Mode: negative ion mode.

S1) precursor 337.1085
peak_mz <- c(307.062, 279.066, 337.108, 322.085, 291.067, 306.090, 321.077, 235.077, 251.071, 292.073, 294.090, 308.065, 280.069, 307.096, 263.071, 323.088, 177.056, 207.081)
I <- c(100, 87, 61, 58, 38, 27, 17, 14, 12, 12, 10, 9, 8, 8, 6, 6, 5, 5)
assignment <- c("C18H11O5- (loss of C2H6)", "C17H11O4- (loss of C3H6O)", "C20H17O5- precursor", "C19H14O5-•", "C18H11O4- (loss of C2H6O)", "C19H14O4-•", "C19H13O5- (loss of CH4)", "C16H11O2- (loss of C4H6O3)", "C16H11O3- (loss of C4H6O2)", NA, "C18H14O4-•", NA, NA, NA, NA, NA, "C10H9O3- (loss of C10H8O2)", "C15H11O- (loss of C5H6O4)")
Best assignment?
C20H17O5-; most likely C20H18O5 as [M-H]-. No structure assigned. Collision energy 27.5.

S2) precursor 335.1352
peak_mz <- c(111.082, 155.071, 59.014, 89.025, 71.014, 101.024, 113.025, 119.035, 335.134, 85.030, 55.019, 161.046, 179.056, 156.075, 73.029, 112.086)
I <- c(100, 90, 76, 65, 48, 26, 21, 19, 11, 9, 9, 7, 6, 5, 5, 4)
assignment <- c("C7H11O-", "C8H11O3- (loss of C6H12O6)", "C2H3O2-", "C3H5O3-", "C3H3O2-", "C4H5O3-", "C5H5O3-", "C4H7O4-", "C14H23O9- precursor", "C4H5O2-", "C3H3O-", "C6H9O5- (loss of C8H14O4)", "C6H11O6- (loss of C8H12O3)", NA, "C3H5O2-", NA)
Which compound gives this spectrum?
The ion is C14H23O9-. Collision energy 27.5.

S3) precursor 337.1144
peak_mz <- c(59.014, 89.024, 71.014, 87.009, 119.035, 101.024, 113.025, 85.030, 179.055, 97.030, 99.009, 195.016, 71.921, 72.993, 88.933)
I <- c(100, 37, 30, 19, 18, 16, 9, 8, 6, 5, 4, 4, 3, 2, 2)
assignment <- c("C2H3O2-", "C3H5O3-", "C3H3O2-", "C3H3O3-", "C4H7O4-", "C4H5O3-", "C5H5O3-", "C4H5O2-", NA, "C5H5O2-", "C4H3O3-", NA, NA, "C2HO3-", NA)
Best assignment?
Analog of Harpagide (CC1(O)CC(O)C2(O)C=COC(OC3OC(CO)C(O)C(O)C3O)C12); mass difference -26.0157, -C2H2. Formula C13H22O10, [M-H]-. The formula is firmer than the structure. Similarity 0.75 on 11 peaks. Collision energy 27.5.

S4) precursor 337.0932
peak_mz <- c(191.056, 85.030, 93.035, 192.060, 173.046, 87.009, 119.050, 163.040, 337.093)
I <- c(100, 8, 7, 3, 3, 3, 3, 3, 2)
assignment <- c("C7H11O6- (loss of C9H6O2)", NA, "C6H5O-", NA, "C7H9O5- (loss of C9H8O3)", NA, NA, "C9H7O3- (loss of C7H10O5)", "C16H17O8- precursor")
What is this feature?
Level 3: C16H18O8 | [M-H]- | 1,3,4-trihydroxy-5-[(E)-3-(4-hydroxyphenyl)prop-2-enoyl]oxycyclohexane-1-carboxylic acid or isomer | O=C(C=Cc1ccc(O)cc1)OC1CC(O)(C(=O)O)CC(O)C1O. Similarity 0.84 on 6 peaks. Collision energy 27.5.

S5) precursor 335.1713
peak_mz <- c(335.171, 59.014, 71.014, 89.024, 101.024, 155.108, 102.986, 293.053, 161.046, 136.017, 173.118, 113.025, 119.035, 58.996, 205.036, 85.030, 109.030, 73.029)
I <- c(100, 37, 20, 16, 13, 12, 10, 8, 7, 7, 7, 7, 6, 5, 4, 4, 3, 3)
assignment <- c("C15H27O8- precursor", "C2H3O2-", "C3H3O2-", "C3H5O3-", "C4H5O3-", "C9H15O2- (loss of C6H12O6)", NA, NA, "C6H9O5- (loss of C9H18O3)", "C7H4O3-•", "C9H17O3- (loss of C6H10O5)", "C5H5O3-", "C4H7O4-", NA, "C7H9O7- (loss of C8H18O)", "C4H5O2-", "C6H5O2-", "C3H5O2-")
What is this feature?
The ion is C15H27O8-. Class: Fatty Acyls. Collision energy 27.5.

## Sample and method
Study organism: Lygodium japonicum
Mass spectrometer: Q Exactive
Project: Reference metabolome of Lygodium japonicum, several tissues, redundant spectra removed
